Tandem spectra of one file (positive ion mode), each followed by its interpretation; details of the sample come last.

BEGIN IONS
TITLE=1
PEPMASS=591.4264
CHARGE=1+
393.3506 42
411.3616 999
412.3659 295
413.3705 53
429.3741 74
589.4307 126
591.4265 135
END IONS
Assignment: Likely formula C35H58O7 ([M+H]+, ion C35H59O7+). Estimated probability 0.95. RT = 427 s.
Ranked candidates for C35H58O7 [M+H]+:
  CCC(CCC(C)C1CCC2C3C(=O)C=C4CC(OC5OC(CO)C(O)C(O)C5O)CCC4(C)C3CCC12C)C(C)C (0.47)
  not listed (0.53)
Peaks:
  393.3506 = C29H45+
  411.3616 = C29H47O+
  429.3741 = C29H49O2+
  591.4265 = C35H59O7+ precursor

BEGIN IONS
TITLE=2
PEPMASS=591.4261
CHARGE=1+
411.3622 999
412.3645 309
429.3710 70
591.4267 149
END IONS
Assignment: Likely formula C35H58O7 ([M+H]+, ion C35H59O7+). Estimated probability 0.95. RT = 429 s.
Ranked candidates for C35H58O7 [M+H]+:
  CCC(CCC(C)C1CCC2C3C(=O)C=C4CC(OC5OC(CO)C(O)C(O)C5O)CCC4(C)C3CCC12C)C(C)C (0.47)
  not listed (0.53)
Peaks:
  411.3622 = C29H47O+
  429.3710 = C29H49O2+
  591.4267 = C35H59O7+ precursor

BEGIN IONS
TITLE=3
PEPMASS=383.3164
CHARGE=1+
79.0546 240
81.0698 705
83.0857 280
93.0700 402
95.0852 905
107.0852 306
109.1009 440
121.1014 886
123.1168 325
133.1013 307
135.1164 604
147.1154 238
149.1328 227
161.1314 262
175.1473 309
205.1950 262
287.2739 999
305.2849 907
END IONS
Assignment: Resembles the [M+H]+ spectrum of Avocadene 2-acetate (C=CCCCCCCCCCCCC(O)CC(CO)OC(C)=O, m/z 329.2686); the precursor differs by +C4H6. So [M+H]+ of C23H42O4. Treat the relationship as a lead only. RT = 430 s.
Peaks:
  79.0546 = C6H7+
  81.0698 = C6H9+
  83.0857 = C6H11+
  93.0700 = C7H9+
  95.0852 = C7H11+
  107.0852 = C8H11+
  109.1009 = C8H13+
  121.1014 = C9H13+
  123.1168 = C9H15+
  133.1013 = C10H13+
  135.1164 = C10H15+
  149.1328 = C11H17+
  175.1473 = C13H19+
  205.1950 = C15H25+
  287.2739 = C21H35+ (C2H8O4 lost)
  305.2849 = C21H37O+ (C2H6O3 lost)

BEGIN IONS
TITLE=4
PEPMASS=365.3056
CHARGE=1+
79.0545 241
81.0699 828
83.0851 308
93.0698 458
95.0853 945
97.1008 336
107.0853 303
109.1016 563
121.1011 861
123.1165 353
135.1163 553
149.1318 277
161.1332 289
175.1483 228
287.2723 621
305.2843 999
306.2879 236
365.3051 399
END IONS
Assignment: Ion formula C23H41O3+; adduct and structure open. Estimated probability 1.00. RT = 431 s.
Peaks:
  79.0545 = C6H7+
  81.0699 = C6H9+
  83.0851 = C6H11+
  93.0698 = C7H9+
  95.0853 = C7H11+
  97.1008 = C7H13+
  107.0853 = C8H11+
  109.1016 = C8H13+
  121.1011 = C9H13+
  123.1165 = C9H15+
  135.1163 = C10H15+
  149.1318 = C11H17+
  161.1332 = C12H17+
  175.1483 = C13H19+
  287.2723 = C21H35+ (C2H6O3 lost)
  305.2843 = C21H37O+ (C2H4O2 lost)
  365.3051 = C23H41O3+ precursor

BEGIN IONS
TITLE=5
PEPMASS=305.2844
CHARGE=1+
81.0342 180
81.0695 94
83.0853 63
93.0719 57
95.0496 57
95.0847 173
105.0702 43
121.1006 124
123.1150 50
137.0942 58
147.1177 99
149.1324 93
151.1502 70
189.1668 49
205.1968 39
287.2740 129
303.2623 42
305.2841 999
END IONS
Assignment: Ion formula C21H37O+; adduct and structure open. Estimated probability 0.94. RT = 431 s.
Ranked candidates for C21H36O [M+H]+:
  CCC1CCC2C3CCC4CC(O)CCC4(C)C3CCC12C (0.14)
  CCC12CCC(C)CC1CCC1C3CCC(O)C3(C)CCC12 (0.11)
  CC1(C)CCCC2(C)C3CCC4(C)C(O)CCC4C3CCC12 (0.04)
  not listed (0.71)
Peaks:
  81.0342 = C5H5O+
  81.0695 = C6H9+
  83.0853 = C6H11+
  95.0496 = C6H7O+
  95.0847 = C7H11+
  105.0702 = C8H9+
  121.1006 = C9H13+
  147.1177 = C11H15+
  149.1324 = C11H17+
  287.2740 = C21H35+ (H2O lost)
  305.2841 = C21H37O+ precursor

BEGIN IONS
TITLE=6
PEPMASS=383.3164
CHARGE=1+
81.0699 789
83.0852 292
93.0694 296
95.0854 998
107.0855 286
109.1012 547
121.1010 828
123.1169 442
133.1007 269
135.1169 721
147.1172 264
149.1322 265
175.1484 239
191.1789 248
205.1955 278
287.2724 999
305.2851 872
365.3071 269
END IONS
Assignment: Level 3: related to the [M+H]+ ion of Avocadene 2-acetate, C=CCCCCCCCCCCCC(O)CC(CO)OC(C)=O, with +C4H6 (+54.0470 Da). So [M+H]+ of C23H42O4. Treat the relationship as a lead only. RT = 431 s.
Peaks:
  81.0699 = C6H9+
  83.0852 = C6H11+
  93.0694 = C7H9+
  95.0854 = C7H11+
  107.0855 = C8H11+
  109.1012 = C8H13+
  121.1010 = C9H13+
  123.1169 = C9H15+
  133.1007 = C10H13+
  135.1169 = C10H15+
  147.1172 = C11H15+
  149.1322 = C11H17+
  175.1484 = C13H19+
  191.1789 = C14H23+
  205.1955 = C15H25+
  287.2724 = C21H35+ (C2H8O4 lost)
  305.2851 = C21H37O+ (C2H6O3 lost)

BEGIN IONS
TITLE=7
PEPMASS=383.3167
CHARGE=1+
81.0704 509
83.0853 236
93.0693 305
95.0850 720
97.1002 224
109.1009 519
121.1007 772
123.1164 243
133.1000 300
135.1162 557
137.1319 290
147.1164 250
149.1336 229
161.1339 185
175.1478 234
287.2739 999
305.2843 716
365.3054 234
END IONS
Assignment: Likely formula C23H42O4 ([M+H]+, ion C23H43O4+). Class: Fatty Acyls. Estimated probability 0.93. RT = 432 s.
Ranked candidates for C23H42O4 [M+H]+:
  2,4-dihydroxyhenicosa-12,15-dienyl acetate, CCCCCC=CCC=CCCCCCCCC(O)CC(O)COC(C)=O (0.37)
  not listed (0.63)
Peaks:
  81.0704 = C6H9+
  83.0853 = C6H11+
  93.0693 = C7H9+
  95.0850 = C7H11+
  97.1002 = C7H13+
  109.1009 = C8H13+
  121.1007 = C9H13+
  123.1164 = C9H15+
  135.1162 = C10H15+
  137.1319 = C10H17+
  147.1164 = C11H15+
  175.1478 = C13H19+
  287.2739 = C21H35+ (C2H8O4 lost)
  305.2843 = C21H37O+ (C2H6O3 lost)
  365.3054 = C23H41O3+ (H2O lost)

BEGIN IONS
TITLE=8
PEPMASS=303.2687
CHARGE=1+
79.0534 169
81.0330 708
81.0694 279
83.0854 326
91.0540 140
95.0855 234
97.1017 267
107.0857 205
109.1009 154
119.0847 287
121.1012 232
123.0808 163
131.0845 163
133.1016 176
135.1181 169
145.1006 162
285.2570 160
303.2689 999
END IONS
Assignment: Ion formula C21H35O+; adduct and structure open. Estimated probability 1.00. RT = 435 s.
Ranked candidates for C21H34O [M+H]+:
  2-[(8Z,11Z)-heptadeca-8,11-dienyl]furan, CCCCCC=CCC=CCCCCCCCc1ccco1 (0.11)
  not listed (0.89)
Peaks:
  79.0534 = C6H7+
  81.0330 = C5H5O+
  81.0694 = C6H9+
  83.0854 = C6H11+
  91.0540 = C7H7+
  95.0855 = C7H11+
  97.1017 = C7H13+
  107.0857 = C8H11+
  109.1009 = C8H13+
  119.0847 = C9H11+
  121.1012 = C9H13+
  123.0808 = C8H11O+
  133.1016 = C10H13+
  145.1006 = C11H13+
  285.2570 = C21H33+ (H2O lost)
  303.2689 = C21H35O+ precursor

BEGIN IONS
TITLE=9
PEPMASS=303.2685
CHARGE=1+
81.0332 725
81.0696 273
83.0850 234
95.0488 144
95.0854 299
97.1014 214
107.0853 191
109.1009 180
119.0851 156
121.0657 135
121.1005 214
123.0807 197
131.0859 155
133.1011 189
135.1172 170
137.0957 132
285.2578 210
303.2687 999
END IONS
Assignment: Ion formula C21H35O+; adduct and structure open. Estimated probability 1.00. RT = 435 s.
Peaks:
  81.0332 = C5H5O+
  81.0696 = C6H9+
  83.0850 = C6H11+
  95.0488 = C6H7O+
  95.0854 = C7H11+
  97.1014 = C7H13+
  107.0853 = C8H11+
  109.1009 = C8H13+
  119.0851 = C9H11+
  121.0657 = C8H9O+
  121.1005 = C9H13+
  123.0807 = C8H11O+
  131.0859 = C10H11+
  133.1011 = C10H13+
  135.1172 = C10H15+
  137.0957 = C9H13O+
  285.2578 = C21H33+ (H2O lost)
  303.2687 = C21H35O+ precursor

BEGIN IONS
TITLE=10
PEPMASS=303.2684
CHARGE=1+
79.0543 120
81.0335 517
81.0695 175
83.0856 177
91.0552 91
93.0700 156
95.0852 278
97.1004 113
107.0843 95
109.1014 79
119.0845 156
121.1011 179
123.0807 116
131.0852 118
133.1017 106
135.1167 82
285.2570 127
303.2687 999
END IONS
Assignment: Ion formula C21H35O+; adduct and structure open. Estimated probability 1.00. RT = 437 s.
Peaks:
  79.0543 = C6H7+
  81.0335 = C5H5O+
  81.0695 = C6H9+
  83.0856 = C6H11+
  91.0552 = C7H7+
  93.0700 = C7H9+
  95.0852 = C7H11+
  97.1004 = C7H13+
  109.1014 = C8H13+
  121.1011 = C9H13+
  123.0807 = C8H11O+
  131.0852 = C10H11+
  133.1017 = C10H13+
  135.1167 = C10H15+
  285.2570 = C21H33+ (H2O lost)
  303.2687 = C21H35O+ precursor

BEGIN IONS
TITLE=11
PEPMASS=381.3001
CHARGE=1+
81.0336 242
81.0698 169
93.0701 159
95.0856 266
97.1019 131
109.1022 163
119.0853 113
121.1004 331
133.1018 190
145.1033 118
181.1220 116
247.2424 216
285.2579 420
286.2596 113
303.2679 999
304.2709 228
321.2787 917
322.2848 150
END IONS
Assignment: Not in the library, but it fragments like 1-Naphthalenepentanoic acid, decahydro-5-(methoxycarbonyl)-beta,5,8a-trimethyl-2-methylene- (C=C1CCC2C(C)(C(=O)OC)CCCC2(C)C1CCC(C)CC(=O)O) offset by +30.0470 = +C2H6. So [M+H]+ of C23H40O4. The scaffold is a hypothesis. RT = 438 s.
Peaks:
  81.0698 = C6H9+
  93.0701 = C7H9+
  95.0856 = C7H11+
  97.1019 = C7H13+
  119.0853 = C9H11+
  121.1004 = C9H13+
  133.1018 = C10H13+
  181.1220 = C11H17O2+
  285.2579 = C21H33+ (C2H8O4 lost)
  303.2679 = C21H35O+ (C2H6O3 lost)
  321.2787 = C21H37O2+ (C2H4O2 lost)

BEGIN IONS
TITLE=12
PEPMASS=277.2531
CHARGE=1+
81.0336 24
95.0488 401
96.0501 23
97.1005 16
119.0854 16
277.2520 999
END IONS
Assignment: Ion formula C19H33O+; adduct and structure open. Estimated probability 0.99. RT = 438 s.
Ranked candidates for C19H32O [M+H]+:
  2-pentadec-14-enylfuran, C=CCCCCCCCCCCCCCc1ccco1 (0.11)
  not listed (0.89)
Peaks:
  81.0336 = C5H5O+
  95.0488 = C6H7O+
  97.1005 = C7H13+
  119.0854 = C9H11+
  277.2520 = C19H33O+ precursor

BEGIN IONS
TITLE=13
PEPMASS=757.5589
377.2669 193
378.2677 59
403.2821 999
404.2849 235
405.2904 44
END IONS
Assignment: Unassigned. RT = 439 s

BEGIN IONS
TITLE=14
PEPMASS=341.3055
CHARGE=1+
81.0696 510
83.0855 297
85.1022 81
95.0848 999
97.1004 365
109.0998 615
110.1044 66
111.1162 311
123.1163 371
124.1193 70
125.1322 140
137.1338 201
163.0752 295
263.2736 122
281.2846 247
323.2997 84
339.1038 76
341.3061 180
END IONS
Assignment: Ion formula C21H41O3+; adduct and structure open. Estimated probability 0.99. RT = 449 s.
Peaks:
  81.0696 = C6H9+
  83.0855 = C6H11+
  95.0848 = C7H11+
  97.1004 = C7H13+
  111.1162 = C8H15+
  123.1163 = C9H15+
  125.1322 = C9H17+
  263.2736 = C19H35+ (C2H6O3 lost)
  281.2846 = C19H37O+ (C2H4O2 lost)
  341.3061 = C21H41O3+ precursor

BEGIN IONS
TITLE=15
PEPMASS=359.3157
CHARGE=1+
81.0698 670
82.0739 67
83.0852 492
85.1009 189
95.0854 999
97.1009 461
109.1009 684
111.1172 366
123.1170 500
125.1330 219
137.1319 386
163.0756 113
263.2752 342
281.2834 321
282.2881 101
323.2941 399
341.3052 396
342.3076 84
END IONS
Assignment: Likely formula C21H42O4 ([M+H]+, ion C21H43O4+). Class: Fatty Acyls. Estimated probability 0.99. RT = 450 s.
Ranked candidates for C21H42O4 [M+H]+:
  CCCCCCCCCCCCCCCC(O)CC(O)COC(C)=O (in silico) (0.15)
  not listed (0.85)
Peaks:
  81.0698 = C6H9+
  83.0852 = C6H11+
  85.1009 = C6H13+
  95.0854 = C7H11+
  97.1009 = C7H13+
  109.1009 = C8H13+
  111.1172 = C8H15+
  123.1170 = C9H15+
  125.1330 = C9H17+
  137.1319 = C10H17+
  281.2834 = C19H37O+ (C2H6O3 lost)
  323.2941 = C21H39O2+ (2 H2O lost)
  341.3052 = C21H41O3+ (H2O lost)

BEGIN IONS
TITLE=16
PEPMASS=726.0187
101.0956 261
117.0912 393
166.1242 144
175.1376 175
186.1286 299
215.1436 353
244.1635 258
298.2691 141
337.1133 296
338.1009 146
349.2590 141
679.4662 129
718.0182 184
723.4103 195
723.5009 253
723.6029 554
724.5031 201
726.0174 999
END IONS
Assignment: No confident match or formula. RT = 491 s

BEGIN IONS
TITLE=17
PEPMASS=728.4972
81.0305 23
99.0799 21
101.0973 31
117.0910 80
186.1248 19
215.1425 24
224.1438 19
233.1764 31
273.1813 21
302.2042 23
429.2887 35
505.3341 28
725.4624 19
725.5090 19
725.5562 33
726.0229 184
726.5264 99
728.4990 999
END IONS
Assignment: Unknown. RT = 491 s

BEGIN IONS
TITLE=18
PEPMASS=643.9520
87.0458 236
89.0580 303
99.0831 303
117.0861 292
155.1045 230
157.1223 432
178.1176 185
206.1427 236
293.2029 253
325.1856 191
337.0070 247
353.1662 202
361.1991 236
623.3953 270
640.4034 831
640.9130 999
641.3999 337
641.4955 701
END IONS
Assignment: No confident match or formula. RT = 517 s

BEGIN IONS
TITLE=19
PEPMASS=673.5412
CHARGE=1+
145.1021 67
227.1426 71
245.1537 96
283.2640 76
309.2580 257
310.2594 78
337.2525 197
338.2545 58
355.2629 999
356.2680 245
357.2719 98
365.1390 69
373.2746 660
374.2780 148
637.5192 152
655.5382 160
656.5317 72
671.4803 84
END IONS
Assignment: Likely formula C42H72O6 ([M+H]+, ion C42H73O6+). Class: Steroids and steroid derivatives. Estimated probability 0.98. RT = 518 s.
Peaks:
  145.1021 = C11H13+
  227.1426 = C16H19O+
  245.1537 = C16H21O2+
  283.2640 = C18H35O2+
  309.2580 = C23H33+
  337.2525 = C24H33O+
  355.2629 = C24H35O2+
  373.2746 = C24H37O3+
  637.5192 = C42H69O4+ (2 H2O lost)

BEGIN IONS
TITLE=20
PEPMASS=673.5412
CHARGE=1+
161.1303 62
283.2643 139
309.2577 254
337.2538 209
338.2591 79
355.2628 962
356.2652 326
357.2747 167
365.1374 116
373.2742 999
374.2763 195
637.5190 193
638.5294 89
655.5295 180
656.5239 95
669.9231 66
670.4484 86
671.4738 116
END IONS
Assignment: Likely formula C42H72O6 ([M+H]+, ion C42H73O6+). Class: Steroids and steroid derivatives. Estimated probability 0.97. RT = 519 s.
Peaks:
  283.2643 = C18H35O2+
  309.2577 = C23H33+
  337.2538 = C24H33O+
  355.2628 = C24H35O2+
  373.2742 = C24H37O3+
  637.5190 = C42H69O4+ (2 H2O lost)
  655.5295 = C42H71O5+ (H2O lost)

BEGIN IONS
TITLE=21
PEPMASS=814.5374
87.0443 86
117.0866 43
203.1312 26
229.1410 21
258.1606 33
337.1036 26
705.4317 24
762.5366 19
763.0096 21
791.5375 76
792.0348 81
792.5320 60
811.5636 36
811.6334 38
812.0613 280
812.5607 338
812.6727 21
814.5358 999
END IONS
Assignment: Not annotated. RT = 542 s

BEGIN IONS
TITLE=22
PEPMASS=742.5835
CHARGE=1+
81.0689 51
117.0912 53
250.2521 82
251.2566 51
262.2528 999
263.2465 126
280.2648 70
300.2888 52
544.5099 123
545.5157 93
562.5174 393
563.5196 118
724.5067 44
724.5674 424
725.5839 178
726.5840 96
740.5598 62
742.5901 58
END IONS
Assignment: Likely formula C42H79NO9 ([M+H]+, ion C42H80NO9+). Class: Sphingolipids. Estimated probability 0.95. RT = 542 s.
Peaks:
  81.0689 = C6H9+
  117.0912 = C6H13O2+
  250.2521 = C17H32N+
  262.2528 = C18H32N+
  300.2888 = C18H38NO2+
  544.5099 = C36H66NO2+
  545.5157 = C33H69O5+
  562.5174 = C36H68NO3+
  742.5901 = C42H80NO9+ precursor

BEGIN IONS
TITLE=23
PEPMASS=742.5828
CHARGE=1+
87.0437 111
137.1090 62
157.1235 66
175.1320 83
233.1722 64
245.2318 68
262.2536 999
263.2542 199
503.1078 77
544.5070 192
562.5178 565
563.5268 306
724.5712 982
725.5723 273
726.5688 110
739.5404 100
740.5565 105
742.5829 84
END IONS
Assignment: Likely formula C42H79NO9 ([M+H]+, ion C42H80NO9+). Class: Sphingolipids. Estimated probability 0.97. RT = 543 s.
Peaks:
  87.0437 = C4H7O2+
  175.1320 = C9H19O3+
  262.2536 = C18H32N+
  544.5070 = C36H66NO2+
  562.5178 = C36H68NO3+
  724.5712 = C42H78NO8+ (H2O lost)
  742.5829 = C42H80NO9+ precursor

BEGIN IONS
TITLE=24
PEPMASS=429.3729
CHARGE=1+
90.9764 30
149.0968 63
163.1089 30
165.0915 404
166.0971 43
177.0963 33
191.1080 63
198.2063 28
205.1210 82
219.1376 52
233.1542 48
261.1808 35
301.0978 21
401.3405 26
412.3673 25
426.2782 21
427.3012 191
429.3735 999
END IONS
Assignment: Ion formula C29H49O2+; adduct and structure open. Estimated probability 0.98. RT = 544 s.
Peaks:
  149.0968 = C10H13O+
  165.0915 = C10H13O2+
  219.1376 = C14H19O2+
  233.1542 = C15H21O2+
  401.3405 = C27H45O2+ (C2H4 lost)
  429.3735 = C29H49O2+ precursor

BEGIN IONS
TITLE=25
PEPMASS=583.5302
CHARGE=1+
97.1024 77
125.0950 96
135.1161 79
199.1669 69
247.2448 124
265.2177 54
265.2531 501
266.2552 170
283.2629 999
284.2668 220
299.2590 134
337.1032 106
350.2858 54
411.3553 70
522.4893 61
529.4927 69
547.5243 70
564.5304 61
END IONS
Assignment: Ion formula C36H71O5+; adduct and structure open. Class: Fatty Acyls. Estimated probability 0.94. RT = 573 s.
Ranked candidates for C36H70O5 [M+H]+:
  12-(12-hydroxyoctadecanoyloxy)octadecanoic acid, CCCCCCC(O)CCCCCCCCCCC(=O)OC(CCCCCC)CCCCCCCCCCC(=O)O (0.15)
  12-(7-hydroxyoctadecanoyloxy)octadecanoic acid, CCCCCCCCCCCC(O)CCCCCC(=O)OC(CCCCCC)CCCCCCCCCCC(=O)O (0.11)
  2-(2-hexadecanoyloxyethoxy)ethyl hexadecanoate, CCCCCCCCCCCCCCCC(=O)OCCOCCOC(=O)CCCCCCCCCCCCCCC (0.04)
  not listed (0.70)
Peaks:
  135.1161 = C10H15+
  265.2531 = C18H33O+
  283.2629 = C18H35O2+
  299.2590 = C18H35O3+

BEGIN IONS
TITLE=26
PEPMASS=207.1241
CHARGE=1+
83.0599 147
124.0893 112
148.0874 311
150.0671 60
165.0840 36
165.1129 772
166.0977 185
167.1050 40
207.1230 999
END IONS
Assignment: Likely formula C10H14N4O ([M+H]+, ion C10H15N4O+). Estimated probability 0.96. RT = 575 s.
Peaks:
  83.0599 = C4H7N2+
  148.0874 = C8H10N3+ (C2H5NO lost)
  150.0671 = C7H8N3O+ (C3H7N lost)
  165.1129 = C8H13N4+ (C2H2O lost)
  166.0977 = C8H12N3O+ (C2H3N lost)
  207.1230 = C10H15N4O+ precursor

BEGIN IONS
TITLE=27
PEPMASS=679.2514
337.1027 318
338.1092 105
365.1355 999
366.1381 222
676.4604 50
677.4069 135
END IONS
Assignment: Unknown. RT = 608 s

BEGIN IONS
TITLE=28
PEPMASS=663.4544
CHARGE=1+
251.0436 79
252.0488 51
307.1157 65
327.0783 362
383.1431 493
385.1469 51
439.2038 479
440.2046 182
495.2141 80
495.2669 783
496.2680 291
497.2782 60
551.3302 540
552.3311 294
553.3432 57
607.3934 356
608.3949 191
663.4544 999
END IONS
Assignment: Neutral formula C42H63O4P ([M+H]+); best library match Tris(2,4-di-tert-butylphenyl)phosphate, SMILES CC(C)(C)c1ccc(OP(=O)(Oc2ccc(C(C)(C)C)cc2C(C)(C)C)Oc2ccc(C(C)(C)C)cc2C(C)(C)C)c(C(C)(C)C)c1. Compound class: Organic acids and derivatives > Organic phosphoric acids and derivatives. RT = 616 s.
Peaks:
  327.0783 = C18H16O4P+
  439.2038 = C26H32O4P+
  495.2669 = C30H40O4P+
  551.3302 = C34H48O4P+
  607.3934 = C38H56O4P+ (C4H8 lost)
  663.4544 = C42H64O4P+ precursor

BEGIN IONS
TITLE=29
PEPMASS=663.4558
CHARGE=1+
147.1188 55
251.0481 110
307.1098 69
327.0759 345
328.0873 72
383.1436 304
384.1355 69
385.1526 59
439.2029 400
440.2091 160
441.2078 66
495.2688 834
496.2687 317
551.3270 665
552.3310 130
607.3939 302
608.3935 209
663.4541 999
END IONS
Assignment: Putatively Tris(2,4-di-tert-butylphenyl)phosphate (C42H63O4P, [M+H]+): CC(C)(C)c1ccc(OP(=O)(Oc2ccc(C(C)(C)C)cc2C(C)(C)C)Oc2ccc(C(C)(C)C)cc2C(C)(C)C)c(C(C)(C)C)c1. RT = 618 s.
Peaks:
  439.2029 = C26H32O4P+
  551.3270 = C34H48O4P+
  663.4541 = C42H64O4P+ precursor

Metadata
Organism: Homo sapiens
Mass spectrometer: maXis
Preparation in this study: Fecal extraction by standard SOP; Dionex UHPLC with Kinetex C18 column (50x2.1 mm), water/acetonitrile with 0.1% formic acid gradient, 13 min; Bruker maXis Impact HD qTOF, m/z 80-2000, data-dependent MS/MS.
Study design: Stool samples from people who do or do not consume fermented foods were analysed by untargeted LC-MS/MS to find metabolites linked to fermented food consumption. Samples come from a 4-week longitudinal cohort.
Material: feces
Data set: Danone fermentation study
Repository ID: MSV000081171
